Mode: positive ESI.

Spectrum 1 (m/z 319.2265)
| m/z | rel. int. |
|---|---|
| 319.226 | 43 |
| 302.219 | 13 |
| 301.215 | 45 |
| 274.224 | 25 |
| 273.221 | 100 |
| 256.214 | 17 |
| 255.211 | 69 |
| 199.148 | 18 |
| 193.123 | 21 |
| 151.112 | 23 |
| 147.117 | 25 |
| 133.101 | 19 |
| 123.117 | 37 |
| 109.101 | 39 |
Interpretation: The ion is C20H31O3+. RT 4.5 min.
Fragment ions: 319.226 C20H31O3+ precursor; 301.215 C20H29O2+ (loss of H2O); 273.221 C19H29O+ (loss of CH2O2); 255.211 C19H27+ (loss of CH2O2 + H2O); 199.148 C15H19+; 193.123 C12H17O2+; 151.112 C10H15O+; 147.117 C11H15+; 133.101 C10H13+; 123.117 C9H15+; 109.101 C8H13+

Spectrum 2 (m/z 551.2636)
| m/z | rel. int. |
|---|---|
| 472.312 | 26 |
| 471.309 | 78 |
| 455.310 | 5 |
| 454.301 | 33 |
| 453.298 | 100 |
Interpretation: C27H44NaO8S+; most likely C27H44O8S as [M+Na]+. No structure assigned. RT 4.5 min.
Fragment ions: 471.309 C27H44NaO5+ (loss of SO3); 453.298 C27H42NaO4+ (loss of H2O4S)

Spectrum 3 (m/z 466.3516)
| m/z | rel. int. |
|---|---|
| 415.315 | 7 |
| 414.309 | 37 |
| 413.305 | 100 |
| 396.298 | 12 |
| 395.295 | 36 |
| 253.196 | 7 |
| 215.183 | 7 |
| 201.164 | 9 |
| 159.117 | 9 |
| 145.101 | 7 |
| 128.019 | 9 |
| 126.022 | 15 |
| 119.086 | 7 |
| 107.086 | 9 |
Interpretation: C27H48NO5+; most likely C27H44O5 as [M+NH4]+. No structure assigned. RT 4.5 min.
Ranked candidates for C27H44O5 [M+NH4]+: CC(CCC(O)C(C)C(=O)O)C1CCC2C3C(O)C=C4CC(O)CCC4(C)C3CCC12C, p=12%; 7beta,12alpha-Dihydroxy-3-oxo-5beta-cholestan-26-oic acid, CC(CCCC(C)C1CCC2C3C(O)CC4CC(=O)CCC4(C)C3CC(O)C12C)C(=O)O, p=7%; C=CCC1C(O)C2C(CC(O)C3(C)C(C(C)CCC(=O)O)CCC23)C2(C)CCC(O)CC12, p=4%; none of these, p=77%
Fragment ions: 413.305 C27H41O3+ (loss of 2 H2O + NH3); 395.295 C27H39O2+ (loss of H9NO3); 253.196 C19H25+; 201.164 C15H21+; 159.117 C12H15+; 145.101 C11H13+; 119.086 C9H11+; 107.086 C8H11+

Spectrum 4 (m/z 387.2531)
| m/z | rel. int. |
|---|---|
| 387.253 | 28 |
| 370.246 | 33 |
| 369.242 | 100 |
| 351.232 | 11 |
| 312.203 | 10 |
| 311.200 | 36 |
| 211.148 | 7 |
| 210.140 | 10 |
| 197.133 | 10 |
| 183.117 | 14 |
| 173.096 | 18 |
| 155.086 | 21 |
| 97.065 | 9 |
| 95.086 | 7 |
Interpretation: The ion is C24H35O4+. Class: Steroids and steroid derivatives. RT 4.5 min.
Ranked candidates: 12alpha-hydroxy-3-oxochola-4,6-dien-24-oate, CC(CCC(=O)O)C1CCC2C3C=CC4=CC(=O)CCC4(C)C3CC(O)C12C as [M+H]+, p=30%; 7alpha,12alpha-dihydroxy-3-oxochol-4-en-24-oate, CC(CCC(=O)O)C1CCC2C3C(O)CC4=CC(=O)CCC4(C)C3CC(O)C12C as [M+H-H2O]+, p=5%; none of these, p=65%
Fragment ions: 387.253 C24H35O4+ precursor; 369.242 C24H33O3+ (loss of H2O); 351.232 C24H31O2+ (loss of 2 H2O); 311.200 C21H27O2+ (loss of C3H8O2); 211.148 C16H19+; 197.133 C15H17+; 183.117 C14H15+; 173.096 C12H13O+; 155.086 C12H11+; 97.065 C6H9O+; 95.086 C7H11+

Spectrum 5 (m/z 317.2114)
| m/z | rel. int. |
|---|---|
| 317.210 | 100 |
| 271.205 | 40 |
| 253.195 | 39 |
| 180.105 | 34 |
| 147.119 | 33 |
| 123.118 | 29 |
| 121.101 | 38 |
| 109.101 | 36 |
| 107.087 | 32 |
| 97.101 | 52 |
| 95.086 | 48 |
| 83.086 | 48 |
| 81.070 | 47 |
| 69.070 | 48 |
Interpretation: Tentative composition C20H29O3+. RT 4.6 min.
Fragment ions: 317.210 C20H29O3+ precursor; 271.205 C19H27O+ (loss of CH2O2); 253.195 C19H25+ (loss of CH2O2 + H2O); 121.101 C9H13+; 109.101 C8H13+; 97.101 C7H13+; 95.086 C7H11+; 83.086 C6H11+; 81.070 C6H9+; 69.070 C5H9+

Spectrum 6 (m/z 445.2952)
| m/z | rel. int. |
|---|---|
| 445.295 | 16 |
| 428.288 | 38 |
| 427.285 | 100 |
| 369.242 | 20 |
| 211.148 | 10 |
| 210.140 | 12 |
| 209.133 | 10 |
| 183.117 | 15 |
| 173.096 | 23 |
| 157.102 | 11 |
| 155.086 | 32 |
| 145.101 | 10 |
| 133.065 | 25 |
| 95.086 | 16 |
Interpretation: The ion is C27H41O5+. RT 4.6 min.
Fragment ions: 445.295 C27H41O5+ precursor; 427.285 C27H39O4+ (loss of H2O); 369.242 C24H33O3+ (loss of C3H8O2); 211.148 C16H19+; 210.140 C16H18+•; 209.133 C16H17+; 183.117 C14H15+; 173.096 C12H13O+; 157.102 C12H13+; 155.086 C12H11+; 145.101 C11H13+; 133.065 C9H9O+; 95.086 C7H11+

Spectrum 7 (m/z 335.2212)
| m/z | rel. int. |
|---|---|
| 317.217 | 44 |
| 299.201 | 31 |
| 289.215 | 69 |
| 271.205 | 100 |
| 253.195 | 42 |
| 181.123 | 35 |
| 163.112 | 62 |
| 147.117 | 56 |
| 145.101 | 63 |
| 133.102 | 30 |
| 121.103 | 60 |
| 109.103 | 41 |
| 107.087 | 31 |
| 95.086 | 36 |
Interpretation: Unassigned. RT 4.6 min.

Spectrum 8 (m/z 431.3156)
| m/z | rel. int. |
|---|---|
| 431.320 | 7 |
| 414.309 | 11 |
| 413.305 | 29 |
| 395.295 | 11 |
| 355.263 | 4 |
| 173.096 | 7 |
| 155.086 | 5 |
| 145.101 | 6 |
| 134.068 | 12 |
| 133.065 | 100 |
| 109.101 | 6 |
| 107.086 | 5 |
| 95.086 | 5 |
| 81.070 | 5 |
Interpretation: The ion is C27H43O4+. RT 4.6 min.
Fragment ions: 431.320 C27H43O4+ precursor; 413.305 C27H41O3+ (loss of H2O); 395.295 C27H39O2+ (loss of 2 H2O); 355.263 C24H35O2+ (loss of C3H8O2); 173.096 C12H13O+; 155.086 C12H11+; 145.101 C11H13+; 133.065 C9H9O+; 109.101 C8H13+; 107.086 C8H11+; 95.086 C7H11+; 81.070 C6H9+

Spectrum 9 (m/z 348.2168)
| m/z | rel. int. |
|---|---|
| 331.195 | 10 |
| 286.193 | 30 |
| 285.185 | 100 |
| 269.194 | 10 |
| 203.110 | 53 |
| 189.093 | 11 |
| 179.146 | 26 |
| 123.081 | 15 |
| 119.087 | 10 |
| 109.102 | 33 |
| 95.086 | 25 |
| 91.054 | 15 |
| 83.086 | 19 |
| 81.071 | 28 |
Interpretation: C20H30NO4+; most likely C20H26O4 as [M+NH4]+. No structure assigned. RT 4.7 min.
Fragment ions: 286.193 C19H26O2+•; 285.185 C19H25O2+ (loss of CH5NO2); 123.081 C8H11O+; 95.086 C7H11+; 91.054 C7H7+; 83.086 C6H11+; 81.071 C6H9+

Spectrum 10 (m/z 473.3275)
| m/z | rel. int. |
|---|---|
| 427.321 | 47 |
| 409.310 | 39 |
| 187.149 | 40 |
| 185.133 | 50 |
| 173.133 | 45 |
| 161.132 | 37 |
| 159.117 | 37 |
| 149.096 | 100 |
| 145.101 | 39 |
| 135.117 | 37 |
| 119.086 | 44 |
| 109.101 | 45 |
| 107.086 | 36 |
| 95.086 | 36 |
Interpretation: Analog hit: Platanic acid | CC(=O)C1CCC2(C(=O)O)CCC3(C)C(CCC4C5(C)CCC(O)C(C)(C)C5CCC43C)C12 | [M+H]+ | delta +13.9793 | +O -H2. So [M+H]+ of C29H44O5. Likely change: CH2 oxidized to a carbonyl. The link is tentative. RT 4.7 min.
Fragment ions: 427.321 C28H43O3+ (loss of CH2O2); 409.310 C28H41O2+ (loss of CH2O2 + H2O); 187.149 C14H19+; 185.133 C14H17+; 173.133 C13H17+; 161.132 C12H17+; 159.117 C12H15+; 149.096 C10H13O+; 145.101 C11H13+; 135.117 C10H15+; 119.086 C9H11+; 109.101 C8H13+; 107.086 C8H11+; 95.086 C7H11+

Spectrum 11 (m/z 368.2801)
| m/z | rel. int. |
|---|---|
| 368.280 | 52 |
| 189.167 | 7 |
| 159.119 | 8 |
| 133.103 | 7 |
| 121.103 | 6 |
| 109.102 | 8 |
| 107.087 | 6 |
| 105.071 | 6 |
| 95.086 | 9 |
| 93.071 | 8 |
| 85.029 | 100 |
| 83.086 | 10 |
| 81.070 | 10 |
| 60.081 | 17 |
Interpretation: The ion is C21H38NO4+. RT 4.7 min.
Fragment ions: 368.280 C21H38NO4+ precursor; 95.086 C7H11+; 85.029 C4H5O2+; 83.086 C6H11+; 81.070 C6H9+; 60.081 C3H10N+

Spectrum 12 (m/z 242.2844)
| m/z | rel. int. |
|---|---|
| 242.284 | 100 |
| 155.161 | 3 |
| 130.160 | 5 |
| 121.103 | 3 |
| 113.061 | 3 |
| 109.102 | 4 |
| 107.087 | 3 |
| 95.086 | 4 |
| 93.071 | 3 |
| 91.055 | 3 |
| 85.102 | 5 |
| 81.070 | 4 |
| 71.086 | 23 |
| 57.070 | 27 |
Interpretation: The ion is C16H36N+. Class: Organonitrogen compounds. RT 4.7 min.
Fragment ions: 242.284 C16H36N+ precursor; 85.102 C6H13+; 71.086 C5H11+; 57.070 C4H9+

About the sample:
Species: Mus musculus
Mass spectrometer: Q-Exactive
Preparation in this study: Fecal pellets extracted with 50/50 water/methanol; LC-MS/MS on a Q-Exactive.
Sample: medium: high-fat diet; treatment: intermittent hypoxia (IHH); cage: 9; latitude and longitude as deposited: 32.84 N, 117.26 W; setting: In chamber; extract: 50/50 water/methanol; dose: 4 weeks; genotype: LDLR knockout; material: feces; time: collection 2
Dataset: Mouse Fecal Metabolites
